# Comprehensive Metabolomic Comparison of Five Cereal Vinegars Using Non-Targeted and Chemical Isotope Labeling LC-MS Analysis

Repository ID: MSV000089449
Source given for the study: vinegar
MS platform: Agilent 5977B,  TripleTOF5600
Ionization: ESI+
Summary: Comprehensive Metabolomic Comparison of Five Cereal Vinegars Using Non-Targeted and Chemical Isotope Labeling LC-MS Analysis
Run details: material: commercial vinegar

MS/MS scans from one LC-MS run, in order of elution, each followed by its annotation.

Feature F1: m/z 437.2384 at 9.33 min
large:
213.124 [C10H17N2O3+],70.067
medium:
322.171,239.147,116.071 [C5H10NO2+]
small:
320.128,225.123,197.134,130.085,84.045
Assignment: Likely formula C21H32N4O6 ([M+H]+, ion C21H33N4O6+). Likely class: Polypeptides. Estimated probability 0.96.
Candidates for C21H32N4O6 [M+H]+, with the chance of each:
CCC(C)C(NC(=O)C1CCC(=O)N1)C(=O)N1CCCC1C(=O)N1CCCC1C(=O)O (in silico) 0.07
CC(C)CC(NC(=O)C1CCC(=O)N1)C(=O)N1CCCC1C(=O)N1CCCC1C(=O)O (in silico) 0.04
none of these 0.89

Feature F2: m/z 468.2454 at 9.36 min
large:
353.178,325.183,240.095,229.149,212.098,129.066 [C5H9N2O2+],116.070 [C5H10NO2+],86.098 [C5H12N+],84.045 [C4H6NO+]
medium:
468.244 [precursor]
Assignment: Likely formula C21H33N5O7 ([M+H]+, ion C21H34N5O7+). Likely class: Polypeptides. Estimated probability 0.98.
Candidates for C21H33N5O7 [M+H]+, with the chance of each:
CCC(C)C(NC(=O)C(CCC(N)=O)NC(=O)C1CCC(=O)N1)C(=O)N1CCCC1C(=O)O (in silico) 0.19
none of these 0.81

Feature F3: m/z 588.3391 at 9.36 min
large:
213.123 [C10H17N2O3+]
medium:
588.346 [precursor],570.114,326.204 [C11H28N5O6+],263.142 [C19H19O+],235.142,136.075 [C8H10NO+],70.065 [C4H8N+]
small:
473.265 [C26H37N2O6+],116.073
Assignment: Likely formula C30H45N5O7 ([M+H]+, ion C30H46N5O7+). Likely class: Polypeptides. Estimated probability 0.98.
Candidates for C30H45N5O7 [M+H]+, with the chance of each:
CCC(C)C(NC(=O)C(NC(=O)C(N)Cc1ccc(O)cc1)C(C)C)C(=O)N1CCCC1C(=O)N1CCCC1C(=O)O (in silico) 0.14
CC(C)CC(NC(=O)C(NC(=O)C(N)Cc1ccc(O)cc1)C(C)C)C(=O)N1CCCC1C(=O)N1CCCC1C(=O)O (in silico) 0.07
none of these 0.79

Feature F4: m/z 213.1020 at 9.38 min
large:
195.092 [C13H11N2+ (H2O lost)],167.065,140.050 [C10H6N+ (C3H7NO lost)],115.055 [C9H7+ (C4H6N2O lost)]
medium:
213.103 [precursor],193.075,169.076 [C11H9N2+ (C2H4O lost)],168.075,166.061,142.066 [C10H8N+ (C3H5NO lost)]
Assignment: Likely formula C13H12N2O ([M+H]+, ion C13H13N2O+). Likely class: Harmala alkaloids. Estimated probability 1.00.
Candidates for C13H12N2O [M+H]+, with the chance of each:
Cordysinin C, CC(O)c1nccc2c1[nH]c1ccccc12 0.49
2-(9H-beta-Carbolin-1-yl)ethanol, OCCc1nccc2c1[nH]c1ccccc12 0.07
2-(1H-perimidin-2-yl)ethanol, OCCC1=Nc2cccc3cccc(c23)N1 0.06
1-(1H-perimidin-2-yl)ethanol, CC(O)C1=Nc2cccc3cccc(c23)N1 0.05
none of these 0.33

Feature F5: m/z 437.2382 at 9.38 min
large:
213.123 [C10H17N2O3+],70.067
medium:
322.173,197.127 [C10H17N2O2+],116.071 [C5H10NO2+]
small:
239.138,220.120,129.067,86.098,84.046
Assignment: Likely formula C21H32N4O6 ([M+H]+, ion C21H33N4O6+). Estimated probability 0.98.
Candidates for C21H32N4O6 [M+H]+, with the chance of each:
CCC(C)C(NC(=O)C1CCC(=O)N1)C(=O)N1CCCC1C(=O)N1CCCC1C(=O)O (in silico) 0.07
CC(C)CC(NC(=O)C1CCC(=O)N1)C(=O)N1CCCC1C(=O)N1CCCC1C(=O)O (in silico) 0.04
none of these 0.89

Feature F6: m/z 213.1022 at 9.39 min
large:
195.090 [C13H11N2+ (H2O lost)],167.064,140.049 [C10H6N+ (C3H7NO lost)],115.054 [C9H7+ (C4H6N2O lost)]
medium:
213.100,193.076,169.075 [C11H9N2+ (C2H4O lost)],168.076,166.062,142.064 [C10H8N+ (C3H5NO lost)]
Assignment: Likely formula C13H12N2O ([M+H]+, ion C13H13N2O+). Likely class: Harmala alkaloids. Estimated probability 1.00.
Candidates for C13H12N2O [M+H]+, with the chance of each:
Cordysinin C, CC(O)c1nccc2c1[nH]c1ccccc12 0.49
2-(9H-beta-Carbolin-1-yl)ethanol, OCCc1nccc2c1[nH]c1ccccc12 0.07
2-(1H-perimidin-2-yl)ethanol, OCCC1=Nc2cccc3cccc(c23)N1 0.06
1-(1H-perimidin-2-yl)ethanol, CC(O)C1=Nc2cccc3cccc(c23)N1 0.05
none of these 0.33

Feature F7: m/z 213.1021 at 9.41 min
large:
195.090 [C13H11N2+ (H2O lost)],167.064,140.049 [C10H6N+ (C3H7NO lost)],115.055 [C9H7+ (C4H6N2O lost)]
medium:
213.102 [precursor],193.075,169.075 [C11H9N2+ (C2H4O lost)],168.075,166.062,141.059
Assignment: Likely formula C13H12N2O ([M+H]+, ion C13H13N2O+). Likely class: Harmala alkaloids. Estimated probability 1.00.
Candidates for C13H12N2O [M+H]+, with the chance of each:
Cordysinin C, CC(O)c1nccc2c1[nH]c1ccccc12 0.49
2-(9H-beta-Carbolin-1-yl)ethanol, OCCc1nccc2c1[nH]c1ccccc12 0.07
2-(1H-perimidin-2-yl)ethanol, OCCC1=Nc2cccc3cccc(c23)N1 0.06
1-(1H-perimidin-2-yl)ethanol, CC(O)C1=Nc2cccc3cccc(c23)N1 0.05
none of these 0.33

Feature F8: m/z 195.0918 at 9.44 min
large:
195.091 [precursor],140.049 [C10H6N+ (C3H5N lost)],115.054 [C9H7+ (C4H4N2 lost)]
medium:
193.075,167.071,167.052,165.045,149.060,139.051,89.040 [C7H5+]
Assignment: The ion is C13H11N2+. Estimated probability 1.00.

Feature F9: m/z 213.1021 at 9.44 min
large:
195.091 [C13H11N2+ (H2O lost)],167.066,140.050 [C10H6N+ (C3H7NO lost)],115.055 [C9H7+ (C4H6N2O lost)]
medium:
213.101 [precursor],193.076,169.077 [C11H9N2+ (C2H4O lost)],168.076,166.064,141.059
Assignment: Likely formula C13H12N2O ([M+H]+, ion C13H13N2O+). Likely class: Harmala alkaloids. Estimated probability 1.00.
Candidates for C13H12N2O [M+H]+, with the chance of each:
Cordysinin C, CC(O)c1nccc2c1[nH]c1ccccc12 0.49
2-(9H-beta-Carbolin-1-yl)ethanol, OCCc1nccc2c1[nH]c1ccccc12 0.07
2-(1H-perimidin-2-yl)ethanol, OCCC1=Nc2cccc3cccc(c23)N1 0.06
1-(1H-perimidin-2-yl)ethanol, CC(O)C1=Nc2cccc3cccc(c23)N1 0.05
none of these 0.33

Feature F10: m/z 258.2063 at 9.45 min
large:
258.206 [precursor],240.195 [C14H26NO2+ (H2O lost)],222.184 [C14H24NO+ (2 H2O lost)]
medium:
95.086,81.072,70.068,67.056
small:
79.055 [C6H7+],69.072,55.057
Assignment: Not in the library, but it fragments like swainsonine (OC1CN2CCCC(O)C2C1O) offset by +84.0939 = +C6H12. Formula C14H27NO3, [M+H]+. Treat the relationship as a lead only.

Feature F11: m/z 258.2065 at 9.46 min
large:
258.206 [precursor],240.194 [C14H26NO2+ (H2O lost)],222.184
medium:
95.086 [C7H11+],81.069 [C6H9+],79.054 [C6H7+],70.066 [C4H8N+],67.055 [C5H7+],55.058
small:
69.072
Assignment: Likely formula C14H27NO3 ([M+H]+, ion C14H28NO3+). Estimated probability 0.98.
Candidates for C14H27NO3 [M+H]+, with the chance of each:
CC1NC(CCCCCCCC(=O)O)CCC1O 0.46
none of these 0.54

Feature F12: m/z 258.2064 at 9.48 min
large:
258.206 [precursor],240.197 [C14H26NO2+ (H2O lost)],222.186 [C14H24NO+ (2 H2O lost)]
medium:
95.086 [C7H11+],81.072,70.067,67.056
small:
93.070,79.056,55.058
Assignment: Likely formula C14H27NO3 ([M+H]+, ion C14H28NO3+). Likely class: Fatty Acyls. Estimated probability 0.98.
Candidates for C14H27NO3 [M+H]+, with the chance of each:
CC1NC(CCCCCCCC(=O)O)CCC1O 0.46
none of these 0.54

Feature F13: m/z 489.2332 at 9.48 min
large:
263.140 [C14H19N2O3+],70.068
medium:
489.232 [precursor],374.165,227.096,199.107 [C9H15N2O3+],166.091
small:
276.134 [C14H18N3O3+],273.147 [C17H21O3+],209.094
Assignment: Likely formula C24H32N4O7 ([M+H]+, ion C24H33N4O7+). Estimated probability 0.94.

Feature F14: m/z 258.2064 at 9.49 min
large:
258.208 [precursor],240.197 [C14H26NO2+ (H2O lost)],222.186 [C14H24NO+ (2 H2O lost)]
medium:
95.087,81.071 [C6H9+],70.067,67.056,55.057
small:
91.055,79.056
Assignment: Likely formula C14H27NO3 ([M+H]+, ion C14H28NO3+). Estimated probability 0.92.
Candidates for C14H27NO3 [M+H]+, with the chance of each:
CC1NC(CCCCCCCC(=O)O)CCC1O 0.21
none of these 0.79

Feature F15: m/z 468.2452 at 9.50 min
large:
353.180 [C16H25N4O5+],325.186 [C15H25N4O4+],240.099 [C10H14N3O4+],212.103 [C9H14N3O3+],129.067 [C5H9N2O2+],116.071 [C5H10NO2+],86.097 [C5H12N+],84.045 [C4H6NO+]
medium:
229.156 [C11H21N2O3+],195.076 [C9H11N2O3+]
Assignment: Likely formula C21H33N5O7 ([M+H]+, ion C21H34N5O7+). Likely class: Polypeptides. Estimated probability 0.98.
Candidates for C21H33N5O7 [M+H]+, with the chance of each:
CCC(C)C(NC(=O)C(CCC(N)=O)NC(=O)C1CCC(=O)N1)C(=O)N1CCCC1C(=O)O (in silico) 0.19
none of these 0.81

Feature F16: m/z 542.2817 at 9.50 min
large:
217.119 [C9H17N2O4+]
medium:
524.262,330.206 [C20H28NO3+],199.106,86.097 [C5H12N+],70.068
small:
423.221,308.173,280.170 [C19H22NO+],245.127
Assignment: Likely formula C24H39N5O9 ([M+H]+, ion C24H40N5O9+). Estimated probability 0.96.

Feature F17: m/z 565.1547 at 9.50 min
large:
565.155 [precursor],529.134 [C26H25O12+ (2 H2O lost)],511.123 [C26H23O11+ (3 H2O lost)],481.114 [C25H21O10+ (CH8O4 lost)],427.102 [C22H19O9+],409.093,391.081,379.082,349.072,295.062 [C17H11O5+]
Assignment: Level 2: Isoschaftoside | C26H28O14 | [M+H]+ | O=c1cc(-c2ccc(O)cc2)oc2c(C3OC(CO)C(O)C(O)C3O)c(O)c(C3OCC(O)C(O)C3O)c(O)c12 Alternative with the same formula: Schaftoside (O=c1cc(-c2ccc(O)cc2)oc2c(C3OCC(O)C(O)C3O)c(O)c(C3OC(CO)C(O)C(O)C3O)c(O)c12).

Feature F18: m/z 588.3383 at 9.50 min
large:
213.124 [C10H17N2O3+]
medium:
588.346 [precursor],570.134,326.205,263.140 [C14H19N2O3+],235.145 [C13H19N2O2+],136.076 [C8H10NO+],70.068
small:
376.220 [C15H30N5O6+],116.070 [C5H10NO2+]
Assignment: Likely formula C30H45N5O7 ([M+H]+, ion C30H46N5O7+). Estimated probability 0.99.
Candidates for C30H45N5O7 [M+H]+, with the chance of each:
CCC(C)C(NC(=O)C(NC(=O)C(N)Cc1ccc(O)cc1)C(C)C)C(=O)N1CCCC1C(=O)N1CCCC1C(=O)O (in silico) 0.14
CC(C)CC(NC(=O)C(NC(=O)C(N)Cc1ccc(O)cc1)C(C)C)C(=O)N1CCCC1C(=O)N1CCCC1C(=O)O (in silico) 0.07
none of these 0.79

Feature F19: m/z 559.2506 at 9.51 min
large:
173.093 [C7H13N2O3+]
medium:
559.255 [precursor],387.167 [C19H23N4O5+],320.158,240.096,212.106 [C14H14NO+],129.066 [C5H9N2O2+],120.082 [C8H10N+],84.044 [C4H6NO+],70.068
Assignment: Likely formula C26H34N6O8 ([M+H]+, ion C26H35N6O8+). Likely class: Polypeptides. Estimated probability 0.97.
Candidates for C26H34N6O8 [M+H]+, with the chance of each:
NC(=O)CCC(NC(=O)C1CCC(=O)N1)C(=O)NC(Cc1ccccc1)C(=O)N1CCCC1C(=O)NCC(=O)O (in silico) 0.17
none of these 0.83

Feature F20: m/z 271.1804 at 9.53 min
large:
271.181 [precursor],151.123 [C9H15N2+],121.064 [C8H9O+]
medium:
103.055 [C8H7+],93.070 [C7H9+],91.055 [C7H7+],77.040
small:
110.084,109.076,70.067
Assignment: The ion is C17H23N2O+. Estimated probability 0.99.

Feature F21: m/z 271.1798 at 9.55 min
large:
271.180 [precursor],151.122 [C9H15N2+],121.065 [C8H9O+]
medium:
103.055 [C8H7+],93.071 [C7H9+],91.054 [C7H7+],77.040,70.068
small:
163.123 [C10H15N2+],112.074
Assignment: The ion is C17H23N2O+. Estimated probability 0.99.

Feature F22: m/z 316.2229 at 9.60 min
large:
157.133 [C8H17N2O+],86.098 [C5H12N+]
medium:
185.127,69.073
small:
245.190,245.171,207.086,182.080,132.102,114.090
Assignment: Likely formula C15H29N3O4 ([M+H]+, ion C15H30N3O4+). Estimated probability 0.99.
Candidates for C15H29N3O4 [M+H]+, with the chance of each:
Ala-Ile-Ile, CCC(C)C(NC(=O)C(NC(=O)C(C)N)C(C)CC)C(=O)O 0.08
Ala-Ile-Leu, CCC(C)C(NC(=O)C(C)N)C(=O)NC(CC(C)C)C(=O)O 0.06
Ala-Leu-Ile, CCC(C)C(NC(=O)C(CC(C)C)NC(=O)C(C)N)C(=O)O 0.05
Ala-Leu-Leu, CC(C)CC(NC(=O)C(CC(C)C)NC(=O)C(C)N)C(=O)O 0.03
none of these 0.78

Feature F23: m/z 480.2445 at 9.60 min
large:
241.154 [C12H21N2O3+],144.103 [C7H14NO2+]
medium:
480.239,84.046,70.067
small:
309.158,292.127,240.094,223.070,129.066
Assignment: Likely formula C22H33N5O7 ([M+H]+, ion C22H34N5O7+). Estimated probability 0.91.

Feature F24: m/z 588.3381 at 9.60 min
large:
213.123 [C10H17N2O3+]
medium:
588.333 [precursor],459.219,326.207 [C16H28N3O4+],263.139 [C14H19N2O3+],235.143 [C13H19N2O2+],136.075 [C8H10NO+],70.067
small:
376.226,116.070
Assignment: Likely formula C30H45N5O7 ([M+H]+, ion C30H46N5O7+). Likely class: Polypeptides. Estimated probability 0.99.
Candidates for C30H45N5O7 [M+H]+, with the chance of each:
CCC(C)C(NC(=O)C(NC(=O)C(N)Cc1ccc(O)cc1)C(C)C)C(=O)N1CCCC1C(=O)N1CCCC1C(=O)O (in silico) 0.14
CC(C)CC(NC(=O)C(NC(=O)C(N)Cc1ccc(O)cc1)C(C)C)C(=O)N1CCCC1C(=O)N1CCCC1C(=O)O (in silico) 0.07
none of these 0.79

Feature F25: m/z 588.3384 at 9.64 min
large:
213.123 [C10H17N2O3+]
medium:
459.214 [C24H31N2O7+],326.207 [C16H28N3O4+],263.139 [C14H19N2O3+],235.144 [C13H19N2O2+],136.076 [C8H10NO+],116.069,70.067
small:
459.234,376.226
Assignment: Likely formula C30H45N5O7 ([M+H]+, ion C30H46N5O7+). Likely class: Polypeptides. Estimated probability 0.99.
Candidates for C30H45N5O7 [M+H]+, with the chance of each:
CCC(C)C(NC(=O)C(NC(=O)C(N)Cc1ccc(O)cc1)C(C)C)C(=O)N1CCCC1C(=O)N1CCCC1C(=O)O (in silico) 0.14
CC(C)CC(NC(=O)C(NC(=O)C(N)Cc1ccc(O)cc1)C(C)C)C(=O)N1CCCC1C(=O)N1CCCC1C(=O)O (in silico) 0.07
none of these 0.79

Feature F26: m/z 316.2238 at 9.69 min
large:
157.133 [C8H17N2O+],86.097 [C5H12N+]
medium:
185.128 [C9H17N2O2+],132.102 [C6H14NO2+],69.071 [C5H9+]
small:
245.188 [C12H25N2O3+ (C3H5NO lost)],114.091,89.070
Assignment: Likely formula C15H29N3O4 ([M+H]+, ion C15H30N3O4+). Estimated probability 0.96.

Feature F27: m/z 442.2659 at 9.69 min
large:
214.119 [C9H16N3O3+]
medium:
327.200,229.157,228.138 [C15H18NO+],200.137,197.091,186.121,177.054 [C10H9O3+],169.096 [C8H13N2O2+],72.083
Assignment: Likely formula C20H35N5O6 ([M+H]+, ion C20H36N5O6+). Estimated probability 0.97.

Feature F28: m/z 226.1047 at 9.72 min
large:
226.107 [precursor],167.071 [C9H11O3+ (H6NNaO lost)],113.020 [C3H6NaO3+]
medium:
210.026,193.991,151.032,150.029,123.043 [C7H7O2+],77.040,65.046
Assignment: Likely formula C9H17NO4 ([M+Na]+, ion C9H17NNaO4+). Likely class: Carboxylic acids and derivatives. Another ion of the same compound would help confirm this. Estimated probability 0.92.

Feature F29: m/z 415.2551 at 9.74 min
large:
300.195,215.138 [C10H19N2O3+],201.123 [C9H17N2O3+],173.128 [C8H17N2O2+]
medium:
255.171 [C13H23N2O3+],159.114 [C7H15N2O2+],128.105,116.073,86.098,72.083
Assignment: Likely formula C19H34N4O6 ([M+H]+, ion C19H35N4O6+). Estimated probability 0.99.

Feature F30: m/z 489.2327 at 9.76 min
large:
374.178 [C15H26N4O7+•],263.138 [C14H19N2O3+],245.126,227.103 [C10H15N2O4+],199.108 [C9H15N2O3+],70.067
medium:
471.154,209.090,181.098 [C9H13N2O2+],166.085 [C9H12NO2+]
Assignment: Likely formula C24H32N4O7 ([M+H]+, ion C24H33N4O7+). Likely class: Polypeptides. Estimated probability 0.93.
